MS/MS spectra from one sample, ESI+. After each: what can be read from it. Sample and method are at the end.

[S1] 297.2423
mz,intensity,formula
79.055,12,C6H7+
81.070,38,C6H9+
83.086,16,C6H11+
93.070,22,C7H9+
95.086,47,C7H11+
97.065,20,C6H9O+
107.086,24,C8H11+ (C10H22O3 lost)
109.102,29,C8H13+ (C10H20O3 lost)
119.086,12,C9H11+ (C9H22O3 lost)
121.101,48,
123.117,12,C9H15+ (C9H18O3 lost)
133.101,18,
135.117,33,C10H15+ (C8H18O3 lost)
147.117,15,C11H15+ (C7H18O3 lost)
161.133,18,C12H17+ (C6H16O3 lost)
261.221,28,C18H29O+ (2 H2O lost)
279.232,100,C18H31O2+ (H2O lost)
283.030,19,
ID: Composition C18H33O3+; not identified further. Estimated probability 1.00. Retention time: 10.4 min.

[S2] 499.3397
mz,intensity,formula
89.060,91,C4H9O2+
95.086,4,C7H11+
98.985,9,H4O4P+
125.000,45,C2H6O4P+
133.086,25,
133.101,4,
169.026,20,C4H10O5P+
177.112,17,C8H17O4+
187.037,4,C4H12O6P+
213.052,4,C6H14O6P+
231.063,6,C6H16O7P+
257.079,4,C8H18O7P+
275.089,100,C8H20O8P+
387.214,26,C16H36O8P+ (C8H16 lost)
ID: Likely formula C24H51O8P ([M+H]+, ion C24H52O8P+). Likely class: Organic phosphoric acids and derivatives. Estimated probability 0.98. Retention time: 10.6 min.
Candidates for C24H51O8P [M+H]+, with the chance of each: CCCCCCCCCCCCCCCCOCCOCCOCCOCCOP(=O)(O)O: 0.23; something else: 0.77

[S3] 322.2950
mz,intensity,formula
83.086,6,C6H11+
85.102,50,C6H13+
87.045,5,C4H7O2+
89.060,100,
103.076,5,C5H11O2+
107.071,6,C4H11O3+
131.107,7,C7H15O2+ (C10H25NO2 lost)
133.086,10,
147.102,4,C7H15O3+ (C10H25NO lost)
151.097,28,C6H15O4+ (C11H25N lost)
229.216,6,C14H29O2+ (C3H11NO2 lost)
243.232,5,C15H31O2+ (C2H9NO2 lost)
305.269,13,C17H37O4+ (NH3 lost)
ID: Likely formula C17H36O4 ([M+NH4]+, ion C17H40NO4+). Likely class: Organooxygen compounds. Estimated probability 0.97. Retention time: 10.6 min.
Candidates for C17H36O4 [M+NH4]+, with the chance of each: CCCCCCCCCCOCCOCCOCC(C)O (in silico): 0.16; something else: 0.84

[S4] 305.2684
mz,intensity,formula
83.086,10,C6H11+
85.102,58,C6H13+
87.045,7,C4H7O2+
89.060,100,
95.086,5,C7H11+
97.102,4,C7H13+
103.076,4,C5H11O2+
107.071,5,C4H11O3+ (C13H26O lost)
109.102,5,C8H13+ (C9H24O4 lost)
151.097,6,C6H15O4+ (C11H22 lost)
175.058,6,
189.073,6,
203.089,6,
217.105,7,
231.120,5,
287.235,7,
ID: Likely formula C17H36O4 ([M+H]+, ion C17H37O4+). Likely class: Organooxygen compounds. Estimated probability 0.97. Retention time: 10.7 min.

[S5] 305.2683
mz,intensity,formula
83.086,10,C6H11+
85.102,39,C6H13+
87.045,9,C4H7O2+
89.060,100,
97.102,5,C7H13+
131.107,4,C7H15O2+ (C10H22O2 lost)
203.089,5,
217.105,6,
ID: Likely formula C17H36O4 ([M+H]+, ion C17H37O4+). Likely class: Organooxygen compounds. Estimated probability 0.98. Retention time: 10.5 min.
Candidates for C17H36O4 [M+H]+, with the chance of each: CCCCCCCCCCOCCOCCOCC(C)O (in silico): 0.17; CCCCCCCCCCOCCOCCOCCCO (in silico): 0.03; something else: 0.80

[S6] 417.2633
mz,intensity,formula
81.071,28,C6H9+
83.086,37,C6H11+
89.060,35,
95.086,32,C7H11+
107.050,44,C7H7O+
107.086,35,C8H11+
109.102,30,C8H13+
121.102,37,
129.091,58,C7H13O2+
159.081,35,C11H11O+
171.081,68,C12H11O+
173.096,49,C12H13O+
191.107,67,C12H15O2+
213.128,100,C15H17O+
251.164,31,C15H23O3+ (C10H14O2 lost)
320.288,31,
385.237,31,C24H33O4+ (CH4O lost)
417.260,38,precursor
ID: Composition C25H37O5+; not identified further. Estimated probability 0.99. Retention time: 10.4 min.

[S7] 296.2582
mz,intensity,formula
79.055,25,C6H7+
81.071,82,C6H9+
83.086,45,C6H11+
93.070,52,C7H9+
95.086,79,C7H11+
107.086,53,C8H11+ (C10H23NO2 lost)
109.102,50,C8H13+ (C10H21NO2 lost)
121.101,80,
123.117,29,C9H15+ (C9H19NO2 lost)
135.117,67,C10H15+ (C8H19NO2 lost)
149.133,26,C11H17+ (C7H17NO2 lost)
153.127,60,C10H17O+ (C8H17NO lost)
156.175,33,C10H22N+ (C8H12O2 lost)
184.206,36,C12H26N+ (C6H8O2 lost)
233.226,44,C17H29+ (CH5NO2 lost)
243.211,32,C18H27+ (2 H2O + NH3 lost)
261.221,49,C18H29O+ (H2O + NH3 lost)
279.232,100,C18H31O2+ (NH3 lost)
ID: Composition C18H34NO2+; not identified further. Estimated probability 1.00. Retention time: 10.4 min.

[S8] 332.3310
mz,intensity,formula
81.070,3,C6H9+
91.055,44,C7H7+
95.086,3,C7H11+
119.086,16,C9H11+
121.101,2,
136.112,2,C9H14N+ (C14H28 lost)
212.237,2,C14H30N+ (C9H12 lost)
240.269,27,C16H34N+ (C7H8 lost)
279.232,3,
332.332,100,precursor
ID: [M]+ of C23H42N: Benzyl-dimethyl-tetradecylammonium, CCCCCCCCCCCCCC[N+](C)(C)Cc1ccccc1, or an isomer much like it. Likely class: Benzene and substituted derivatives. Estimated probability 0.92. Retention time: 10.6 min.
Candidates for C23H42N [M]+, with the chance of each: Benzyl-dimethyl-tetradecylammonium, CCCCCCCCCCCCCC[N+](C)(C)Cc1ccccc1: 0.92; something else: 0.08

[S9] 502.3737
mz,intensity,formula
85.102,17,C6H13+
87.045,9,C4H7O2+
89.060,100,
93.070,12,C7H9+
109.102,8,C8H13+
121.065,60,C8H9O+
121.102,7,
133.086,68,
135.081,11,C9H11O+
147.080,13,C10H11O+
149.096,12,C10H13O+
165.091,41,C10H13O2+
177.112,17,
209.117,17,C12H17O3+
247.206,21,C17H27O+
291.232,37,
359.206,49,C18H31O7+ (C9H21N lost)
485.347,21,C27H49O7+ (NH3 lost)
ID: Composition C27H52NO7+; not identified further. Likely class: Benzene and substituted derivatives. Estimated probability 1.00. Retention time: 10.7 min.

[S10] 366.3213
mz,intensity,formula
83.086,13,C6H11+
85.102,95,C6H13+
87.045,10,C4H7O2+
87.081,6,C5H11O+
89.060,100,
91.055,5,C7H7+
97.102,6,C7H13+
99.117,10,C7H15+
103.076,9,C5H11O2+
117.091,7,C6H13O2+
133.086,28,
141.164,12,C10H21+
185.190,10,C12H25O+ (C7H19NO4 lost)
209.138,5,C9H21O5+ (C10H23N lost)
229.216,9,
273.242,10,C16H33O3+ (C3H11NO2 lost)
349.295,30,C19H41O5+ (NH3 lost)
366.318,34,precursor
ID: Likely formula C19H40O5 ([M+NH4]+, ion C19H44NO5+). Likely class: Organooxygen compounds. Estimated probability 0.99. Retention time: 10.5 min.

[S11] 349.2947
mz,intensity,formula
81.071,9,C6H9+
83.086,10,C6H11+
85.102,59,C6H13+
87.045,7,C4H7O2+
89.060,100,
93.070,6,C7H9+
95.086,9,C7H11+
103.076,5,C5H11O2+
107.086,6,C8H11+
109.101,6,C8H13+
119.086,5,C9H11+
121.102,6,
131.107,4,C7H15O2+
133.086,16,
133.101,7,
135.117,4,C10H15+
149.023,11,
331.262,11,
ID: Likely formula C19H40O5 ([M+H]+, ion C19H41O5+). Likely class: Organooxygen compounds. Estimated probability 0.98. Retention time: 10.7 min.
Candidates for C19H40O5 [M+H]+, with the chance of each: 2-[2-[2-(2-undecoxyethoxy)ethoxy]ethoxy]ethanol, CCCCCCCCCCCOCCOCCOCCOCCO: 0.11; something else: 0.89

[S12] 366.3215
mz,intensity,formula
83.086,9,C6H11+
85.102,75,C6H13+
87.045,7,C4H7O2+
89.060,100,
99.117,8,C7H15+
103.076,7,C5H11O2+
107.071,5,C4H11O3+
117.091,5,C6H13O2+
131.107,5,C7H15O2+
133.086,33,
141.164,8,C10H21+
151.097,6,C6H15O4+
185.190,6,C12H25O+ (C7H19NO4 lost)
195.123,14,C8H19O5+ (C11H25N lost)
229.216,8,
273.242,6,C16H33O3+ (C3H11NO2 lost)
349.295,31,C19H41O5+ (NH3 lost)
366.318,27,precursor
ID: Likely formula C19H40O5 ([M+NH4]+, ion C19H44NO5+). Likely class: Organooxygen compounds. Estimated probability 0.99. Retention time: 10.7 min.

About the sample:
Source given for the study: environmental samples
Instrument: Q Exactive
Preparation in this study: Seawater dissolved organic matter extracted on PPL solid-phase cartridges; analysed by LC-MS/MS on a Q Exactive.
Extract: PPL solid phase extraction
Material: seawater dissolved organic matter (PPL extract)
Setting: coastal survey (MBHUI)
Data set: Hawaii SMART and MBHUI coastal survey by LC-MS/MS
Tags: DOM, Hawaii, Non-targeted LC-MS/MS
